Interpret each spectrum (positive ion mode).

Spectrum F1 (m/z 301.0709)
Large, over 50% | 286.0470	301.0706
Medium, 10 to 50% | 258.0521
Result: Ion formula C16H13O6+; adduct and structure open. Likely class: Flavonoids. (p = 1.00). It comes off at 722 s.
Peak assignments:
- 301.0706 = precursor
- 286.0470 = C15H10O6+•
- 258.0521 = C14H10O5+•

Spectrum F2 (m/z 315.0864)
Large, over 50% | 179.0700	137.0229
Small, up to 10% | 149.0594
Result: Ion C17H15O6+, likely [M+H]+ of C17H14O6; structure open. (p = 0.75). It comes off at 688 s.
Peak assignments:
- 179.0700 = C10H11O3+ (loss of C7H4O3)
- 149.0594 = C9H9O2+ (loss of C8H6O4)
- 137.0229 = C7H5O3+ (loss of C10H10O3)

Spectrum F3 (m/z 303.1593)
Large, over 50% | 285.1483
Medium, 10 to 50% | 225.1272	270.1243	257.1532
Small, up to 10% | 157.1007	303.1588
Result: Ion formula C18H23O4+; adduct and structure open. (p = 1.00). It comes off at 680 s.
Peak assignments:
- 303.1588 = precursor
- 285.1483 = C18H21O3+ (loss of H2O)
- 270.1243 = C17H18O3+•
- 257.1532 = C17H21O2+ (loss of CH2O2)
- 225.1272 = C16H17O+ (loss of C2H6O3)
- 157.1007 = C12H13+ (loss of C6H10O4)

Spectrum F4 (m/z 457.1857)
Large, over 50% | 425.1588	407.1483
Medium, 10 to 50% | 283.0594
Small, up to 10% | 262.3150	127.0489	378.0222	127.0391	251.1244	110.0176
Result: Ion formula C25H29O8+; adduct and structure open. (p = 0.97). It comes off at 680 s.
Peak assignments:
- 425.1588 = C24H25O7+ (loss of CH4O)
- 407.1483 = C24H23O6+ (loss of CH6O2)
- 283.0594 = C16H11O5+ (loss of C9H18O3)
- 127.0391 = C6H7O3+

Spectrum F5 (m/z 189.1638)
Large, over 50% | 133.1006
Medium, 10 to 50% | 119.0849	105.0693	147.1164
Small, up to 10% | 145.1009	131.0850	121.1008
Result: Ion formula C14H21+; adduct and structure open. (p = 1.00). It comes off at 700 s.
Peak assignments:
- 147.1164 = C11H15+ (loss of C3H6)
- 145.1009 = C11H13+ (loss of C3H8)
- 133.1006 = C10H13+ (loss of C4H8)
- 131.0850 = C10H11+ (loss of C4H10)
- 121.1008 = C9H13+ (loss of C5H8)
- 119.0849 = C9H11+ (loss of C5H10)
- 105.0693 = C8H9+ (loss of C6H12)

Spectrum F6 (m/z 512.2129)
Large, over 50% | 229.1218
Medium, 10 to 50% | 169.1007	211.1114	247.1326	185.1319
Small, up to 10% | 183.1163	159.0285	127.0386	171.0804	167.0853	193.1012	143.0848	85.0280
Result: Ion C24H34NO11+, likely [M+NH4]+ of C24H30O11; structure open. (p = 0.98). It comes off at 679 s.
Peak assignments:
- 247.1326 = C15H19O3+
- 229.1218 = C15H17O2+
- 211.1114 = C15H15O+
- 193.1012 = C15H13+
- 185.1319 = C14H17+
- 183.1163 = C14H15+
- 171.0804 = C12H11O+
- 169.1007 = C13H13+
- 167.0853 = C13H11+
- 159.0285 = C6H7O5+
- 143.0848 = C11H11+
- 127.0386 = C6H7O3+
- 85.0280 = C4H5O2+

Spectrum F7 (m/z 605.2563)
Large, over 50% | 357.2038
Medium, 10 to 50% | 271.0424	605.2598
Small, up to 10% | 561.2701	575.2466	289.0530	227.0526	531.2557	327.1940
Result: Ion C29H42NaO12+, likely [M+Na]+ of C29H42O12; structure open. Likely class: Prenol lipids. (p = 0.98). It comes off at 706 s.
Peak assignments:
- 605.2598 = precursor
- 357.2038 = C22H29O4+
- 327.1940 = C21H27O3+
- 227.0526 = C8H12NaO6+

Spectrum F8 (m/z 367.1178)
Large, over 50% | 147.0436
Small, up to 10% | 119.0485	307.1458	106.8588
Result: Ion formula C21H19O6+; adduct and structure open. (p = 0.95). It comes off at 712 s.
Peak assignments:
- 147.0436 = C9H7O2+
- 119.0485 = C8H7O+

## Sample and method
Organism: Sorghum bicolor
Instrument: Orbitrap Fusion
Run details: strain: accession PI29; method: HSS T3 reversed-phase LC, positive ESI, Orbitrap Fusion; material: root
Project: Sorghum Root Metabolomics
Tags: Sorghum, root, plant
MassIVE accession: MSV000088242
